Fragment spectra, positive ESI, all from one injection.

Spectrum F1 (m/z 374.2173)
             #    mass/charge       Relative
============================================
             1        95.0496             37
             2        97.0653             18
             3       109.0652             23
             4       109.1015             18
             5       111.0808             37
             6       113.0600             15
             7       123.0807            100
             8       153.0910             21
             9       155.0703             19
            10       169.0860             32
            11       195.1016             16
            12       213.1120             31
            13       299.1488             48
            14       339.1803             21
C18H32NO7+; most likely C18H28O7 as [M+NH4]+. No structure assigned. Retention 6.3 min.
Fragment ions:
m/z 213.1120 C11H17O4+
m/z 195.1016 C11H15O3+
m/z 169.0860 C9H13O3+
m/z 155.0703 C8H11O3+
m/z 153.0910 C9H13O2+
m/z 113.0600 C6H9O2+
m/z 111.0808 C7H11O+
m/z 109.1015 C8H13+
m/z 109.0652 C7H9O+
m/z 97.0653 C6H9O+
m/z 95.0496 C6H7O+

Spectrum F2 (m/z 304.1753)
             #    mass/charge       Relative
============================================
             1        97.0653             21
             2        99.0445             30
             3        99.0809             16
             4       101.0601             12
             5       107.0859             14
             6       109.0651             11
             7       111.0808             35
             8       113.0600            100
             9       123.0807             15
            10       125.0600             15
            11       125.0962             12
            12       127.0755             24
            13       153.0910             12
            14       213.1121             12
Ion formula C14H26NO6+; adduct and structure open. Retention 6.3 min.
Fragment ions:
m/z 213.1121 C11H17O4+ (C3H9NO2 lost)
m/z 153.0910 C9H13O2+
m/z 127.0755 C7H11O2+
m/z 125.0962 C8H13O+
m/z 125.0600 C7H9O2+
m/z 113.0600 C6H9O2+
m/z 111.0808 C7H11O+
m/z 109.0651 C7H9O+
m/z 107.0859 C8H11+
m/z 101.0601 C5H9O2+
m/z 99.0809 C6H11O+
m/z 99.0445 C5H7O2+
m/z 97.0653 C6H9O+

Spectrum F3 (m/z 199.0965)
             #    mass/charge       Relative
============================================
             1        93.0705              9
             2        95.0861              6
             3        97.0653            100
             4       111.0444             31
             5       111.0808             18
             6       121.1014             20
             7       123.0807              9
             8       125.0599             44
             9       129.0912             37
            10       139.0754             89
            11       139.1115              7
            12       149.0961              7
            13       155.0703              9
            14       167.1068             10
Ion formula C10H15O4+; adduct and structure open. Retention 6.3 min.
Fragment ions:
m/z 155.0703 C8H11O3+ (C2H4O lost)
m/z 139.0754 C8H11O2+ (C2H4O2 lost)
m/z 129.0912 C7H13O2+ (C3H2O2 lost)
m/z 125.0599 C7H9O2+ (C3H6O2 lost)
m/z 111.0808 C7H11O+ (C3H4O3 lost)
m/z 111.0444 C6H7O2+ (C4H8O2 lost)
m/z 97.0653 C6H9O+
m/z 95.0861 C7H11+
m/z 93.0705 C7H9+

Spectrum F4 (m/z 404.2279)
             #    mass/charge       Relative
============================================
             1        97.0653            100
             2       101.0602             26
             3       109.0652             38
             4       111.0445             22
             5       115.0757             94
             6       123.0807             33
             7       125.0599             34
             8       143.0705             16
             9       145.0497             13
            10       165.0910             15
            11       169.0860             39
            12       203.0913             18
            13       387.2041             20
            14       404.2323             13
C19H34NO8+; most likely C19H30O8 as [M+NH4]+. No structure assigned. Retention 6.3 min.
Fragment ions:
m/z 404.2323 C19H34NO8+ precursor
m/z 203.0913 C9H15O5+
m/z 169.0860 C9H13O3+
m/z 165.0910 C10H13O2+
m/z 145.0497 C6H9O4+
m/z 143.0705 C7H11O3+
m/z 125.0599 C7H9O2+
m/z 115.0757 C6H11O2+
m/z 111.0445 C6H7O2+
m/z 109.0652 C7H9O+
m/z 101.0602 C5H9O2+
m/z 97.0653 C6H9O+

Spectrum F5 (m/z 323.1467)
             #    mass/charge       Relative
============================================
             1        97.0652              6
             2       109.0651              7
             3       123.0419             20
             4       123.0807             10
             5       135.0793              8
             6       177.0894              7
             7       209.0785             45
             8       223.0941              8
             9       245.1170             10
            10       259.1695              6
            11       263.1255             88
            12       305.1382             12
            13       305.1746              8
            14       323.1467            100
Ion formula C15H24NaO6+; adduct and structure open. This ion alone may not settle the call. Retention 6.3 min.
Fragment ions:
m/z 323.1467 C15H24NaO6+ precursor
m/z 263.1255 C13H20NaO4+ (C2H4O2 lost)
m/z 223.0941 C10H16NaO4+
m/z 209.0785 C9H14NaO4+
m/z 177.0894 C9H14NaO2+
m/z 135.0793 C7H12NaO+
m/z 123.0419 C5H8NaO2+
m/z 109.0651 C7H9O+
m/z 97.0652 C6H9O+

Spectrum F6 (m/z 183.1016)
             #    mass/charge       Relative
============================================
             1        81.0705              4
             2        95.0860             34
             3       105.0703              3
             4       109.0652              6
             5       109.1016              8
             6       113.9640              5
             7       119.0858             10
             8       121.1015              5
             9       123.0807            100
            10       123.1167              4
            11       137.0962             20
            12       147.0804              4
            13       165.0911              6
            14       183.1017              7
Ion formula C10H15O3+; adduct and structure open. Retention 6.4 min.
Fragment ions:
m/z 183.1017 C10H15O3+ precursor
m/z 165.0911 C10H13O2+ (H2O lost)
m/z 119.0858 C9H11+ (CH2O2 + H2O lost)
m/z 109.1016 C8H13+ (C2H2O3 lost)
m/z 109.0652 C7H9O+ (C3H6O2 lost)
m/z 95.0860 C7H11+ (C3H4O3 lost)

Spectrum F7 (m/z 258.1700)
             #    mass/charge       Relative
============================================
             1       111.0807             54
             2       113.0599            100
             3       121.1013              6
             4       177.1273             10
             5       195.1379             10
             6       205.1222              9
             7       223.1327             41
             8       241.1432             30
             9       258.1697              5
C13H24NO4+; most likely C13H20O4 as [M+NH4]+. No structure assigned. Likely class: Lactones. Retention 6.4 min.
Fragment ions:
m/z 258.1697 C13H24NO4+ precursor
m/z 223.1327 C13H19O3+ (H2O + NH3 lost)
m/z 205.1222 C13H17O2+ (2 H2O + NH3 lost)
m/z 195.1379 C12H19O2+ (CH5NO2 lost)
m/z 177.1273 C12H17O+ (CH7NO3 lost)
m/z 113.0599 C6H9O2+
m/z 111.0807 C7H11O+

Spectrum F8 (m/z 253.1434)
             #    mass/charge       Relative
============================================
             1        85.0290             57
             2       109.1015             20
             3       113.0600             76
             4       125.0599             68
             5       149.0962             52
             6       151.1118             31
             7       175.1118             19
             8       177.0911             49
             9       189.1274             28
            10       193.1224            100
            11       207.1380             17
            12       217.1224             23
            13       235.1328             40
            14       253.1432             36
Ion formula C14H21O4+; adduct and structure open. Retention 6.4 min.
Fragment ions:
m/z 253.1432 C14H21O4+ precursor
m/z 235.1328 C14H19O3+ (H2O lost)
m/z 217.1224 C14H17O2+ (2 H2O lost)
m/z 207.1380 C13H19O2+ (CH2O2 lost)
m/z 193.1224 C12H17O2+ (C2H4O2 lost)
m/z 189.1274 C13H17O+ (CH2O2 + H2O lost)
m/z 177.0911 C11H13O2+ (C3H8O2 lost)
m/z 175.1118 C12H15O+ (C2H6O3 lost)
m/z 151.1118 C10H15O+
m/z 149.0962 C10H13O+
m/z 125.0599 C7H9O2+
m/z 113.0600 C6H9O2+
m/z 109.1015 C8H13+
m/z 85.0290 C4H5O2+

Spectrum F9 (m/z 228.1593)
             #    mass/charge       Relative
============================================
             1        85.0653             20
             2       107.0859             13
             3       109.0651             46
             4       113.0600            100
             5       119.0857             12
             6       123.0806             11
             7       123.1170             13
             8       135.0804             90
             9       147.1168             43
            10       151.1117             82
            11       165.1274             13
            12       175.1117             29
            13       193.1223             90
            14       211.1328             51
C12H22NO3+; most likely C12H18O3 as [M+NH4]+. No structure assigned. Retention 6.4 min.
Fragment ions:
m/z 211.1328 C12H19O3+ (NH3 lost)
m/z 193.1223 C12H17O2+ (H2O + NH3 lost)
m/z 175.1117 C12H15O+ (2 H2O + NH3 lost)
m/z 165.1274 C11H17O+ (CH5NO2 lost)
m/z 151.1117 C10H15O+ (C2H7NO2 lost)
m/z 147.1168 C11H15+ (CH7NO3 lost)
m/z 135.0804 C9H11O+ (C3H11NO2 lost)
m/z 123.1170 C9H15+
m/z 119.0857 C9H11+
m/z 113.0600 C6H9O2+
m/z 109.0651 C7H9O+
m/z 107.0859 C8H11+
m/z 85.0653 C5H9O+

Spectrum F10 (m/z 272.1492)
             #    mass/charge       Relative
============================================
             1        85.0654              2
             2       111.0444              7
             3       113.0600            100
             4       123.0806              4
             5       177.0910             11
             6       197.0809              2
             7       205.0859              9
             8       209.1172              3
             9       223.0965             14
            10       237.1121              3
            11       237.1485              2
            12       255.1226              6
C13H22NO5+; most likely C13H18O5 as [M+NH4]+. No structure assigned. Retention 6.4 min.
Fragment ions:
m/z 223.0965 C12H15O4+ (CH7NO lost)
m/z 205.0859 C12H13O3+ (CH9NO2 lost)
m/z 177.0910 C11H13O2+ (C2H9NO3 lost)
m/z 113.0600 C6H9O2+
m/z 111.0444 C6H7O2+

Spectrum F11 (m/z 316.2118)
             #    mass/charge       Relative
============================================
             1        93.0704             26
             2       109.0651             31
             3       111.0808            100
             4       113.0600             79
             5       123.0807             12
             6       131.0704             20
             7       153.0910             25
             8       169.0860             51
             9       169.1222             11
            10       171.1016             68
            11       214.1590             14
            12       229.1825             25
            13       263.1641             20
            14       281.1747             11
C16H30NO5+; most likely C16H26O5 as [M+NH4]+. No structure assigned. Retention 6.4 min.
Fragment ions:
m/z 214.1590 C15H20N+
m/z 171.1016 C9H15O3+
m/z 169.1222 C10H17O2+
m/z 169.0860 C9H13O3+
m/z 153.0910 C9H13O2+
m/z 131.0704 C6H11O3+
m/z 113.0600 C6H9O2+
m/z 111.0808 C7H11O+
m/z 109.0651 C7H9O+
m/z 93.0704 C7H9+

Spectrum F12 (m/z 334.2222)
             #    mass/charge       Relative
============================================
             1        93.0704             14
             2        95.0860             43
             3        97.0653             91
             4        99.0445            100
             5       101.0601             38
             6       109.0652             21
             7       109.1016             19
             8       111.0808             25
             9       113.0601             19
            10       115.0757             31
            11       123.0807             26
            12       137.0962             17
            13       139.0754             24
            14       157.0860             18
C16H32NO6+; most likely C16H28O6 as [M+NH4]+. No structure assigned. Retention 6.4 min.
Fragment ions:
m/z 157.0860 C8H13O3+
m/z 139.0754 C8H11O2+
m/z 115.0757 C6H11O2+
m/z 113.0601 C6H9O2+
m/z 111.0808 C7H11O+
m/z 109.1016 C8H13+
m/z 109.0652 C7H9O+
m/z 101.0601 C5H9O2+
m/z 99.0445 C5H7O2+
m/z 97.0653 C6H9O+
m/z 95.0860 C7H11+
m/z 93.0704 C7H9+

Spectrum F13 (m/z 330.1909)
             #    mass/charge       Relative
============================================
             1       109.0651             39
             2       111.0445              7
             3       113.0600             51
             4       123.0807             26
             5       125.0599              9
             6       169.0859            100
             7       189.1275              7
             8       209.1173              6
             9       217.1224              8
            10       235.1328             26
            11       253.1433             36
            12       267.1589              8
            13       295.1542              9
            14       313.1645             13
C16H28NO6+; most likely C16H24O6 as [M+NH4]+. No structure assigned. Retention 6.4 min.
Fragment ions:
m/z 295.1542 C16H23O5+ (H2O + NH3 lost)
m/z 235.1328 C14H19O3+ (C2H9NO3 lost)
m/z 217.1224 C14H17O2+
m/z 209.1173 C12H17O3+
m/z 189.1275 C13H17O+
m/z 169.0859 C9H13O3+
m/z 125.0599 C7H9O2+
m/z 113.0600 C6H9O2+
m/z 111.0445 C6H7O2+
m/z 109.0651 C7H9O+

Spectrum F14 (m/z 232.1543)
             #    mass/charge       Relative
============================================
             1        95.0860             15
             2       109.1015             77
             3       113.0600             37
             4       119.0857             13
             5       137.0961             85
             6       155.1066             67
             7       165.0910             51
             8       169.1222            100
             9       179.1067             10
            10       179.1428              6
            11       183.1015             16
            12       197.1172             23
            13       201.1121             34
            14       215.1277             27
C11H22NO4+; most likely C11H18O4 as [M+NH4]+. No structure assigned. Retention 6.4 min.
Fragment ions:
m/z 215.1277 C11H19O4+ (NH3 lost)
m/z 201.1121 C10H17O4+ (CH5N lost)
m/z 197.1172 C11H17O3+ (H2O + NH3 lost)
m/z 183.1015 C10H15O3+ (CH7NO lost)
m/z 179.1067 C11H15O2+ (2 H2O + NH3 lost)
m/z 169.1222 C10H17O2+ (CH5NO2 lost)
m/z 165.0910 C10H13O2+ (CH9NO2 lost)
m/z 155.1066 C9H15O2+ (C2H7NO2 lost)
m/z 119.0857 C9H11+
m/z 113.0600 C6H9O2+
m/z 109.1015 C8H13+
m/z 95.0860 C7H11+

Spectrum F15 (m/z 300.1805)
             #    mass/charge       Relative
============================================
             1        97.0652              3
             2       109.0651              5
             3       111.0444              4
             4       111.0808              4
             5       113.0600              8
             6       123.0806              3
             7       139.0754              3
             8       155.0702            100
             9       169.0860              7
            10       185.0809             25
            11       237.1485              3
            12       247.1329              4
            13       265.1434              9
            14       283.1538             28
C15H26NO5+; most likely C15H22O5 as [M+NH4]+. No structure assigned. Retention 6.4 min.
Fragment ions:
m/z 185.0809 C9H13O4+
m/z 169.0860 C9H13O3+
m/z 155.0702 C8H11O3+
m/z 113.0600 C6H9O2+
m/z 111.0444 C6H7O2+
m/z 109.0651 C7H9O+

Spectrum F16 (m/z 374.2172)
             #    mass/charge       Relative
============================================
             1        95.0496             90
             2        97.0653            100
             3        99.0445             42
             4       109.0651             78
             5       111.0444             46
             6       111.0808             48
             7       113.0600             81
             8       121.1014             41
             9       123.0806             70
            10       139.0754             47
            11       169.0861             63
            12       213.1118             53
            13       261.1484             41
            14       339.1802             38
Ion formula C18H32NO7+; adduct and structure open. Retention 6.4 min.
Fragment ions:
m/z 169.0861 C9H13O3+
m/z 139.0754 C8H11O2+
m/z 113.0600 C6H9O2+
m/z 111.0808 C7H11O+
m/z 111.0444 C6H7O2+
m/z 109.0651 C7H9O+
m/z 99.0445 C5H7O2+
m/z 97.0653 C6H9O+
m/z 95.0496 C6H7O+

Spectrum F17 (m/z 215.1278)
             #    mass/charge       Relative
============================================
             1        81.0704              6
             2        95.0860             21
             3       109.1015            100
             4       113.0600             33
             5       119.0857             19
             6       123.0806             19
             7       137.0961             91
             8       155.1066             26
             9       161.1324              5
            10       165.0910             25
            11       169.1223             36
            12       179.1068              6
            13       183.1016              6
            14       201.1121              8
C11H19O4+; most likely C11H18O4 as [M+H]+. No structure assigned. Retention 6.5 min.
Fragment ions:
m/z 201.1121 C10H17O4+ (CH2 lost)
m/z 183.1016 C10H15O3+ (CH4O lost)
m/z 179.1068 C11H15O2+ (2 H2O lost)
m/z 169.1223 C10H17O2+ (CH2O2 lost)
m/z 165.0910 C10H13O2+ (CH6O2 lost)
m/z 155.1066 C9H15O2+ (C2H4O2 lost)
m/z 119.0857 C9H11+ (C2H8O4 lost)
m/z 113.0600 C6H9O2+
m/z 109.1015 C8H13+
m/z 95.0860 C7H11+
m/z 81.0704 C6H9+

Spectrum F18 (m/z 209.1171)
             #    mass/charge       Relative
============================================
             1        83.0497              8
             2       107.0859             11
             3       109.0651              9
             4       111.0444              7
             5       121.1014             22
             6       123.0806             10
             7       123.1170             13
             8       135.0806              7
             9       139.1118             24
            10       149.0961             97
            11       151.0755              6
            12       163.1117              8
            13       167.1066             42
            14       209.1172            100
Ion formula C12H17O3+; adduct and structure open. Retention 6.5 min.
Fragment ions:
m/z 209.1172 C12H17O3+ precursor
m/z 167.1066 C10H15O2+ (C2H2O lost)
m/z 163.1117 C11H15O+ (CH2O2 lost)
m/z 151.0755 C9H11O2+ (C3H6O lost)
m/z 149.0961 C10H13O+ (C2H4O2 lost)
m/z 139.1118 C9H15O+ (C3H2O2 lost)
m/z 135.0806 C9H11O+ (C3H6O2 lost)
m/z 123.1170 C9H15+ (C3H2O3 lost)
m/z 111.0444 C6H7O2+ (C6H10O lost)
m/z 109.0651 C7H9O+
m/z 107.0859 C8H11+
m/z 83.0497 C5H7O+

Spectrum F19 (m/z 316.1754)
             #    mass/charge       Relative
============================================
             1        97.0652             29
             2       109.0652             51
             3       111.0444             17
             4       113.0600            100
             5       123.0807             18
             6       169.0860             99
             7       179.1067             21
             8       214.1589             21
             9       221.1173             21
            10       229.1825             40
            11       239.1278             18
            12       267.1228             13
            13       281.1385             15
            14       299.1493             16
C15H26NO6+; most likely C15H22O6 as [M+NH4]+. No structure assigned. Retention 6.5 min.
Fragment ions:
m/z 299.1493 C15H23O6+ (NH3 lost)
m/z 281.1385 C15H21O5+ (H2O + NH3 lost)
m/z 267.1228 C14H19O5+ (CH7NO lost)
m/z 239.1278 C13H19O4+ (C2H7NO2 lost)
m/z 221.1173 C13H17O3+ (C2H9NO3 lost)
m/z 179.1067 C11H15O2+
m/z 169.0860 C9H13O3+
m/z 113.0600 C6H9O2+
m/z 111.0444 C6H7O2+
m/z 109.0652 C7H9O+
m/z 97.0652 C6H9O+

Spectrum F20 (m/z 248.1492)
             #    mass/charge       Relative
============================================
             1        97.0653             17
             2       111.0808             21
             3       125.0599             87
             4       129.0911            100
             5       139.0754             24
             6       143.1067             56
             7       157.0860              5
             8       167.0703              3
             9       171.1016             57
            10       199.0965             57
C11H22NO5+; most likely C11H18O5 as [M+NH4]+. No structure assigned. Retention 6.5 min.
Fragment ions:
m/z 199.0965 C10H15O4+ (CH7NO lost)
m/z 171.1016 C9H15O3+ (C2H7NO2 lost)
m/z 157.0860 C8H13O3+ (C3H9NO2 lost)
m/z 143.1067 C8H15O2+
m/z 139.0754 C8H11O2+
m/z 129.0911 C7H13O2+
m/z 125.0599 C7H9O2+
m/z 111.0808 C7H11O+
m/z 97.0653 C6H9O+

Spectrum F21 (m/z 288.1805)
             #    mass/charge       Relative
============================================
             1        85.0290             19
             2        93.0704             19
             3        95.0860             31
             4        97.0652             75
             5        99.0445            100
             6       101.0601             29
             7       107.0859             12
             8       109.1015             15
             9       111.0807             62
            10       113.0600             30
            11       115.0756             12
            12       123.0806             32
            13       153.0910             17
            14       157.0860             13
Ion formula C14H26NO5+; adduct and structure open. Retention 6.5 min.
Fragment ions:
m/z 157.0860 C8H13O3+
m/z 153.0910 C9H13O2+
m/z 115.0756 C6H11O2+
m/z 113.0600 C6H9O2+
m/z 111.0807 C7H11O+
m/z 109.1015 C8H13+
m/z 107.0859 C8H11+
m/z 101.0601 C5H9O2+
m/z 99.0445 C5H7O2+
m/z 97.0652 C6H9O+
m/z 95.0860 C7H11+
m/z 93.0704 C7H9+
m/z 85.0290 C4H5O2+

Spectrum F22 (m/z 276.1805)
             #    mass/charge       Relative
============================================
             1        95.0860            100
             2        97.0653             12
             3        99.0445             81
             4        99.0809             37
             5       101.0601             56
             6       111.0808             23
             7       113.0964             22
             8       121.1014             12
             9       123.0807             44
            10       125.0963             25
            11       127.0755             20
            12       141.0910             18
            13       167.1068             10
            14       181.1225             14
Ion formula C13H26NO5+; adduct and structure open. Retention 6.5 min.
Fragment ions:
m/z 181.1225 C11H17O2+ (C2H9NO3 lost)
m/z 167.1068 C10H15O2+
m/z 141.0910 C8H13O2+
m/z 127.0755 C7H11O2+
m/z 125.0963 C8H13O+
m/z 113.0964 C7H13O+
m/z 111.0808 C7H11O+
m/z 101.0601 C5H9O2+
m/z 99.0809 C6H11O+
m/z 99.0445 C5H7O2+
m/z 97.0653 C6H9O+
m/z 95.0860 C7H11+

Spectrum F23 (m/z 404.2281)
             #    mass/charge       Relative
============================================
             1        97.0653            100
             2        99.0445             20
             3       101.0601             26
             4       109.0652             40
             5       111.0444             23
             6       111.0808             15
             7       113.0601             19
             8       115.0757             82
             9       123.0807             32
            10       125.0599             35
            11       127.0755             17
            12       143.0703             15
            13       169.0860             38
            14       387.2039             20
C19H34NO8+; most likely C19H30O8 as [M+NH4]+. No structure assigned. Retention 6.5 min.
Fragment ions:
m/z 169.0860 C9H13O3+
m/z 143.0703 C7H11O3+
m/z 127.0755 C7H11O2+
m/z 125.0599 C7H9O2+
m/z 115.0757 C6H11O2+
m/z 113.0601 C6H9O2+
m/z 111.0808 C7H11O+
m/z 111.0444 C6H7O2+
m/z 109.0652 C7H9O+
m/z 101.0601 C5H9O2+
m/z 99.0445 C5H7O2+
m/z 97.0653 C6H9O+

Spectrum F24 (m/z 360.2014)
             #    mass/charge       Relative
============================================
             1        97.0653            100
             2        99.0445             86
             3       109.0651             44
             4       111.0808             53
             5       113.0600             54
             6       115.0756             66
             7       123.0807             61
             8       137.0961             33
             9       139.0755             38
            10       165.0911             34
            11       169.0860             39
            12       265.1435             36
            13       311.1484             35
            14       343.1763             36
C17H30NO7+; most likely C17H26O7 as [M+NH4]+. No structure assigned. Retention 6.5 min.
Fragment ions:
m/z 343.1763 C17H27O7+ (NH3 lost)
m/z 265.1435 C15H21O4+ (C2H9NO3 lost)
m/z 169.0860 C9H13O3+
m/z 165.0911 C10H13O2+
m/z 139.0755 C8H11O2+
m/z 115.0756 C6H11O2+
m/z 113.0600 C6H9O2+
m/z 111.0808 C7H11O+
m/z 109.0651 C7H9O+
m/z 99.0445 C5H7O2+
m/z 97.0653 C6H9O+

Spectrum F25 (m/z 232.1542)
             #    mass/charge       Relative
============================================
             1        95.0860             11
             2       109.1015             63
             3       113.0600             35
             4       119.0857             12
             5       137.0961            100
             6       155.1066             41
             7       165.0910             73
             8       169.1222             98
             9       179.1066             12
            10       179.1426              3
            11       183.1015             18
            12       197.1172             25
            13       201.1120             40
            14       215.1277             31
C11H22NO4+; most likely C11H18O4 as [M+NH4]+. No structure assigned. Retention 6.5 min.
Fragment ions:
m/z 215.1277 C11H19O4+ (NH3 lost)
m/z 201.1120 C10H17O4+ (CH5N lost)
m/z 197.1172 C11H17O3+ (H2O + NH3 lost)
m/z 183.1015 C10H15O3+ (CH7NO lost)
m/z 179.1066 C11H15O2+ (2 H2O + NH3 lost)
m/z 169.1222 C10H17O2+ (CH5NO2 lost)
m/z 165.0910 C10H13O2+ (CH9NO2 lost)
m/z 155.1066 C9H15O2+ (C2H7NO2 lost)
m/z 119.0857 C9H11+
m/z 113.0600 C6H9O2+
m/z 109.1015 C8H13+
m/z 95.0860 C7H11+

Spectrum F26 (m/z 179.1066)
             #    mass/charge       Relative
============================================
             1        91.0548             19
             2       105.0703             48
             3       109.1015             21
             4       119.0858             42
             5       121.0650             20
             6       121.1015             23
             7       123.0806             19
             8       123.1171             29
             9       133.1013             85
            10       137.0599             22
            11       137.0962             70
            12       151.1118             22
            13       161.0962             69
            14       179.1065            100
Ion formula C11H15O2+; adduct and structure open. Retention 6.5 min.
Fragment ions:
m/z 179.1065 C11H15O2+ precursor
m/z 161.0962 C11H13O+ (H2O lost)
m/z 151.1118 C10H15O+ (CO lost)
m/z 137.0599 C8H9O2+ (C3H6 lost)
m/z 133.1013 C10H13+ (CH2O2 lost)
m/z 123.1171 C9H15+ (C2O2 lost)
m/z 121.0650 C8H9O+ (C3H6O lost)
m/z 119.0858 C9H11+ (C2H4O2 lost)
m/z 109.1015 C8H13+ (C3H2O2 lost)
m/z 105.0703 C8H9+ (C3H6O2 lost)
m/z 91.0548 C7H7+ (C4H8O2 lost)

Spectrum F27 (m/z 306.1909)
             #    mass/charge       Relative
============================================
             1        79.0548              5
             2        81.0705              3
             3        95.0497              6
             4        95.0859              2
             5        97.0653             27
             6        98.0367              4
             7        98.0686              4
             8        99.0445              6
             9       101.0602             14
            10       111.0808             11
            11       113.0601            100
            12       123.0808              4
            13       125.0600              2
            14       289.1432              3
C14H28NO6+; most likely C14H24O6 as [M+NH4]+. No structure assigned. Retention 6.5 min.
Fragment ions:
m/z 113.0601 C6H9O2+
m/z 111.0808 C7H11O+
m/z 101.0602 C5H9O2+
m/z 99.0445 C5H7O2+
m/z 97.0653 C6H9O+
m/z 95.0497 C6H7O+
m/z 79.0548 C6H7+

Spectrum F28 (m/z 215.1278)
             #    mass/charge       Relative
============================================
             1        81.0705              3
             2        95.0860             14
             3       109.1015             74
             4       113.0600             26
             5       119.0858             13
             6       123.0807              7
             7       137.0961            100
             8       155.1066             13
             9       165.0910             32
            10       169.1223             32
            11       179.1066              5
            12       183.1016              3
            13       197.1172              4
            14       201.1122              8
C11H19O4+; most likely C11H18O4 as [M+H]+. No structure assigned. Retention 6.5 min.
Fragment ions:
m/z 201.1122 C10H17O4+ (CH2 lost)
m/z 179.1066 C11H15O2+ (2 H2O lost)
m/z 169.1223 C10H17O2+ (CH2O2 lost)
m/z 165.0910 C10H13O2+ (CH6O2 lost)
m/z 155.1066 C9H15O2+ (C2H4O2 lost)
m/z 119.0858 C9H11+ (C2H8O4 lost)
m/z 113.0600 C6H9O2+
m/z 109.1015 C8H13+
m/z 95.0860 C7H11+

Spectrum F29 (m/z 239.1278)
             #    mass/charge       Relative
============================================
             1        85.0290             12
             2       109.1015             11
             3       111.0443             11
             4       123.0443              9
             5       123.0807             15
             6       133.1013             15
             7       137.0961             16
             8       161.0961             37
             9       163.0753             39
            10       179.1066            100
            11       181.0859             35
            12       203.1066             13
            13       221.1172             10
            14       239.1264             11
Ion formula C13H19O4+; adduct and structure open. Retention 6.5 min.
Fragment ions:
m/z 239.1264 C13H19O4+ precursor
m/z 221.1172 C13H17O3+ (H2O lost)
m/z 203.1066 C13H15O2+ (2 H2O lost)
m/z 181.0859 C10H13O3+ (C3H6O lost)
m/z 179.1066 C11H15O2+ (C2H4O2 lost)
m/z 163.0753 C10H11O2+ (C3H8O2 lost)
m/z 161.0961 C11H13O+ (C2H6O3 lost)
m/z 133.1013 C10H13+
m/z 123.0443 C7H7O2+
m/z 111.0443 C6H7O2+
m/z 109.1015 C8H13+
m/z 85.0290 C4H5O2+

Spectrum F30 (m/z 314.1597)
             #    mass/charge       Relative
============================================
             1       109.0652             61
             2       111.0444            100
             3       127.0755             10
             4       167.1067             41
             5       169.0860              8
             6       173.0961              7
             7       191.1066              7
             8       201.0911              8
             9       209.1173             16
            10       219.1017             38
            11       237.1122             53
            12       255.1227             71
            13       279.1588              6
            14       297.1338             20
C15H24NO6+; most likely C15H20O6 as [M+NH4]+. No structure assigned. Retention 6.5 min.
Fragment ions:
m/z 297.1338 C15H21O6+ (NH3 lost)
m/z 255.1227 C13H19O5+ (C2H5NO lost)
m/z 237.1122 C13H17O4+ (C2H7NO2 lost)
m/z 219.1017 C13H15O3+ (C2H9NO3 lost)
m/z 209.1173 C12H17O3+
m/z 201.0911 C13H13O2+
m/z 191.1066 C12H15O2+
m/z 173.0961 C12H13O+
m/z 169.0860 C9H13O3+
m/z 167.1067 C10H15O2+
m/z 127.0755 C7H11O2+
m/z 111.0444 C6H7O2+
m/z 109.0652 C7H9O+

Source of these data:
Source given for the study: environmental samples
Instrument: Q Exactive
Setting: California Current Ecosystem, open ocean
Extract: solid-phase extraction, PPL cartridge
Material: seawater dissolved organic matter
Study: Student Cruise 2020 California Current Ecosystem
